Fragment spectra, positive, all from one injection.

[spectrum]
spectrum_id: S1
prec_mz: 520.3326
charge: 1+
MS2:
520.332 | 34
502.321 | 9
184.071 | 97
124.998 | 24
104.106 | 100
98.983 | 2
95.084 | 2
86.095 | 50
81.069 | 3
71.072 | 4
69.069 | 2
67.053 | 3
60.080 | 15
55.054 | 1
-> No confident match or formula. tR 7.3 min.

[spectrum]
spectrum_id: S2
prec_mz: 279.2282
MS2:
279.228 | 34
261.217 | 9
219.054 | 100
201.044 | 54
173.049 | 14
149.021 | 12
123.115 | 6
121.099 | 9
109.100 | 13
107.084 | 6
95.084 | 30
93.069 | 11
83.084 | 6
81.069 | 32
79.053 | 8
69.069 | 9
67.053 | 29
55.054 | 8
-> Not annotated. tR 7.7 min.

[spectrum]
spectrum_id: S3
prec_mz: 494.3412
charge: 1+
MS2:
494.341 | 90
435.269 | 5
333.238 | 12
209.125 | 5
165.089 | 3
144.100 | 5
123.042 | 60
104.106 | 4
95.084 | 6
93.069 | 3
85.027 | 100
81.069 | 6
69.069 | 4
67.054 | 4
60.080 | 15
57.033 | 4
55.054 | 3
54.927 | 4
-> Not annotated. tR 6.1 min.

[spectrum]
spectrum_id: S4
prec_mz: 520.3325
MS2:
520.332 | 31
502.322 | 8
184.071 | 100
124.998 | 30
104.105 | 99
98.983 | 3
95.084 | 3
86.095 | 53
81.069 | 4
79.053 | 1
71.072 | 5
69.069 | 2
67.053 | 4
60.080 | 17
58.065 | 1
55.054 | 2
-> No annotation. tR 7.5 min.

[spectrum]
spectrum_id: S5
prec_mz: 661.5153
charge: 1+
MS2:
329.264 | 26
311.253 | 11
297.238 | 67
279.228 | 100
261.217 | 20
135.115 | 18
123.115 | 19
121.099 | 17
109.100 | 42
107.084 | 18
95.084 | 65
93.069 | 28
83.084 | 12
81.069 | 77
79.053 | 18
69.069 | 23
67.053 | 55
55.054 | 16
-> Not annotated. tR 7.2 min.

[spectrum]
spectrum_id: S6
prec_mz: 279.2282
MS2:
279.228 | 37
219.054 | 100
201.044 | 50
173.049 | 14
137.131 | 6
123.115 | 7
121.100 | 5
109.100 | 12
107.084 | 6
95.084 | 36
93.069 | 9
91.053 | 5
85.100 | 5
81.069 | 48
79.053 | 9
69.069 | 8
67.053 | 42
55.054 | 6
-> No confident match or formula. tR 5.7 min.

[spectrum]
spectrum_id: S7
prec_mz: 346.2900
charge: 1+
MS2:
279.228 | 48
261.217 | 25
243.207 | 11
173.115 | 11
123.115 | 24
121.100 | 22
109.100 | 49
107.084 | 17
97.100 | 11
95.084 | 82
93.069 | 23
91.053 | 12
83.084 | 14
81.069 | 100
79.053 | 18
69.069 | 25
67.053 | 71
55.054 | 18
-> Not annotated. tR 7.0 min.

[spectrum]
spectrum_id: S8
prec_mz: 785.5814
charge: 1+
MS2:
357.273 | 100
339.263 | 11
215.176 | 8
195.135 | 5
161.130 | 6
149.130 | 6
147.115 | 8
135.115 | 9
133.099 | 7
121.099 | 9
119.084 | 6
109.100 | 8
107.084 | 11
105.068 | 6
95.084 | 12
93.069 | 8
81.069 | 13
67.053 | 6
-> No confident match or formula. tR 6.8 min.

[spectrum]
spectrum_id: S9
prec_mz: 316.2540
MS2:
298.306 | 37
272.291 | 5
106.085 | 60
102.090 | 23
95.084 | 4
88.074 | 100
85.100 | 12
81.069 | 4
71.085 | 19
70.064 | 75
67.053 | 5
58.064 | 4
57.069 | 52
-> No confident match or formula. tR 6.6 min.

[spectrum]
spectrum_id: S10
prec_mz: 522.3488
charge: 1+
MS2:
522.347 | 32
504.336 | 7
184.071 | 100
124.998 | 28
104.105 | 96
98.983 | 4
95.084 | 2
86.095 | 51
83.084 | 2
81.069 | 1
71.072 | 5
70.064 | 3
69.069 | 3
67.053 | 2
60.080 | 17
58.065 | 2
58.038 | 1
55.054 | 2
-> Unknown. tR 8.3 min.

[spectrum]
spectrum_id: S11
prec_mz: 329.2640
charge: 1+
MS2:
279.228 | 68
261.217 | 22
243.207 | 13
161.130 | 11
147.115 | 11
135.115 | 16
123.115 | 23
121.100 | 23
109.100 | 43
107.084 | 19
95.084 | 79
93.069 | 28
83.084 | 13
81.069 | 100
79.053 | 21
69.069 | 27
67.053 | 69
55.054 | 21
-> Unknown. tR 7.5 min.

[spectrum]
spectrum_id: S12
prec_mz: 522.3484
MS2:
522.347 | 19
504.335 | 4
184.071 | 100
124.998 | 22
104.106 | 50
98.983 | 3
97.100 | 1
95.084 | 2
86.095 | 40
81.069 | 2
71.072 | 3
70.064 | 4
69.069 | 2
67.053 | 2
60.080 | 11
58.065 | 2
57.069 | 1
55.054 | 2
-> No confident match or formula. tR 8.2 min.

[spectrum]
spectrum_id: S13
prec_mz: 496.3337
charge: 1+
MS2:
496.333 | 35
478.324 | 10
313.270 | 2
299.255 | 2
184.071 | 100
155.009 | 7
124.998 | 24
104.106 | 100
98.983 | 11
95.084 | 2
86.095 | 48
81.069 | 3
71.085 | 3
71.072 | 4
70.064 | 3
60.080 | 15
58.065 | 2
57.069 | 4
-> Unknown. tR 8.2 min.

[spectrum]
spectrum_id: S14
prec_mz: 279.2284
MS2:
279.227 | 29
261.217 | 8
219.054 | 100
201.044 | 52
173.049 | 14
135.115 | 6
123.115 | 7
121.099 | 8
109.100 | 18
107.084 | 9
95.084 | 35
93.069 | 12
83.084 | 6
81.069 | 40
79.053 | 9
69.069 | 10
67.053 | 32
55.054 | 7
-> No annotation. tR 7.0 min.

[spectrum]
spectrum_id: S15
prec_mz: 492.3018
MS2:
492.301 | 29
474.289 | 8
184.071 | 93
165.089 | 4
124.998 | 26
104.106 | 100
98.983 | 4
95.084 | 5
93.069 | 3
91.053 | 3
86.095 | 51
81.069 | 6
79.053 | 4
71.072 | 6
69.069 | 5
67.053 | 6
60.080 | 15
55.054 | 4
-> No confident match or formula. tR 6.7 min.

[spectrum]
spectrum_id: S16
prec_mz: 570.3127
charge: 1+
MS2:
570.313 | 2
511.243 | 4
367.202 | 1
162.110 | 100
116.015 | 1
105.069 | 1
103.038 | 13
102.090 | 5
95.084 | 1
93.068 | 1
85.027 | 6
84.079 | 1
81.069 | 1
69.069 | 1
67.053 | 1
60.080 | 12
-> Unassigned. tR 6.1 min.

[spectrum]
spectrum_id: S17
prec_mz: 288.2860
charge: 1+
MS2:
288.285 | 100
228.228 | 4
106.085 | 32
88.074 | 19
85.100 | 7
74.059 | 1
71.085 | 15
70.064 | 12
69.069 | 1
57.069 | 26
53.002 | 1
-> Unknown. tR 5.8 min.

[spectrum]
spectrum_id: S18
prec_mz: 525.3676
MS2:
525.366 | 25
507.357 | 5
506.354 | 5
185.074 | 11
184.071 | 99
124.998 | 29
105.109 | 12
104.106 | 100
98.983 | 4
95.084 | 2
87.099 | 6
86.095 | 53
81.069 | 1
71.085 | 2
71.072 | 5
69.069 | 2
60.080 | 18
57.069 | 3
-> No confident match or formula. tR 8.1 min.

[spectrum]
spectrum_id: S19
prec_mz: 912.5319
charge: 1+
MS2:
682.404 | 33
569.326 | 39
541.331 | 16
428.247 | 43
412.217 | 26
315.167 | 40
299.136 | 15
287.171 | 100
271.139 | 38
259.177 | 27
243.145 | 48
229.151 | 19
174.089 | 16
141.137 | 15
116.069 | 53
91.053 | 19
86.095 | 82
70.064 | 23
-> Unassigned. tR 6.7 min.

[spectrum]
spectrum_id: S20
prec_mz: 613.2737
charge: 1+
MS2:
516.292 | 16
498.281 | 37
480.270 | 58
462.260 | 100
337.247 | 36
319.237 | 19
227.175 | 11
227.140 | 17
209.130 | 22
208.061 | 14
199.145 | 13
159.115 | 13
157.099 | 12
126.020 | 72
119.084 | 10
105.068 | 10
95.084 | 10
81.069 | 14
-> Unassigned. tR 7.4 min.

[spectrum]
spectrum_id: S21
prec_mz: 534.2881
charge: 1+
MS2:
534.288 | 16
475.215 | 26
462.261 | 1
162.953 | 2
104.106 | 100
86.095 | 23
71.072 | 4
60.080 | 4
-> Not annotated. tR 7.4 min.

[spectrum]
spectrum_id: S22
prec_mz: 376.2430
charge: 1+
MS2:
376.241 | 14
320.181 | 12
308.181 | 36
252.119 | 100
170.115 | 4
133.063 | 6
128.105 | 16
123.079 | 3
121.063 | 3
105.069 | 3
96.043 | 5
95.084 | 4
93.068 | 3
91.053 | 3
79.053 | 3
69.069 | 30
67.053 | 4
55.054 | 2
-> Unassigned. tR 6.6 min.

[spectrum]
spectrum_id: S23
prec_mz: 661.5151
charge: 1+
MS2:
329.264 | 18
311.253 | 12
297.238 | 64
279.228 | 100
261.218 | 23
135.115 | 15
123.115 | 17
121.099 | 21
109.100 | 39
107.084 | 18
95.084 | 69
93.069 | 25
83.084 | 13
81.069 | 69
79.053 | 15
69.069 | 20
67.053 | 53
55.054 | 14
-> No annotation. tR 7.1 min.

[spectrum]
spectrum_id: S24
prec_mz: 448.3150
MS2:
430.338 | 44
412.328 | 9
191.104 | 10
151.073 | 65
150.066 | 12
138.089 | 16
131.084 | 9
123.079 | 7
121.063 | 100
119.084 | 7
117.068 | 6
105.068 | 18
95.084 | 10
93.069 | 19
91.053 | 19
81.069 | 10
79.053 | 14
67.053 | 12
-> No confident match or formula. tR 8.2 min.

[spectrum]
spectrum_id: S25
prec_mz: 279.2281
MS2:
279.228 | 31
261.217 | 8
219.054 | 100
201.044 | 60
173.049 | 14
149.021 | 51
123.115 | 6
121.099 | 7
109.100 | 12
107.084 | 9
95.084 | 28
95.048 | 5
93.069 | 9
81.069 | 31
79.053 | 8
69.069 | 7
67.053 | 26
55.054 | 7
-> Unassigned. tR 7.5 min.

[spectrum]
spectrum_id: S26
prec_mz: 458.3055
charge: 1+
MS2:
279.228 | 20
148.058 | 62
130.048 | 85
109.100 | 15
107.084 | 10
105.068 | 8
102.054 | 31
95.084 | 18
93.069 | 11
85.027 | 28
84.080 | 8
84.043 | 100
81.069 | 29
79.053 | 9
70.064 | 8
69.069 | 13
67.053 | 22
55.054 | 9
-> Unknown. tR 6.2 min.

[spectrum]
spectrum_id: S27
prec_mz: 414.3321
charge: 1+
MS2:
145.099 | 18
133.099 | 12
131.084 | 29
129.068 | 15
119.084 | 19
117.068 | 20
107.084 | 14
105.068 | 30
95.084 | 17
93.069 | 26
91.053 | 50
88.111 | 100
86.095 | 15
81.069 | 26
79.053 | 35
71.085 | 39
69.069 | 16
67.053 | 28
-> Unassigned. tR 7.8 min.

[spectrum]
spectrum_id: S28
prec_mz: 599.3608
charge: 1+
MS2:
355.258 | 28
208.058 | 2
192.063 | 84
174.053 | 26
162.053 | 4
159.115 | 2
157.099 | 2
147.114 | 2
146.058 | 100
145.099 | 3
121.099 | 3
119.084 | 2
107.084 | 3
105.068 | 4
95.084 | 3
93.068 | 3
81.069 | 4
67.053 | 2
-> No annotation. tR 6.8 min.

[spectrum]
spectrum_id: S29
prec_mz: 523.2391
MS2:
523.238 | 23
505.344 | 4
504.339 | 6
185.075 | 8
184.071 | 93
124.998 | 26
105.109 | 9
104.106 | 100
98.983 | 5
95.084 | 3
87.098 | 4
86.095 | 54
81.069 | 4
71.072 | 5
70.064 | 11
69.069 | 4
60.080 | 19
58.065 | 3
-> No confident match or formula. tR 8.4 min.

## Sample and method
Organism or sample type: Mus musculus
Mass spectrometer: Q Exactive
Material: feces
Method: Q Exactive
Strain: C57BL/6J
Title: Hyperglycemic Gut Antibiotic Resilience
MassIVE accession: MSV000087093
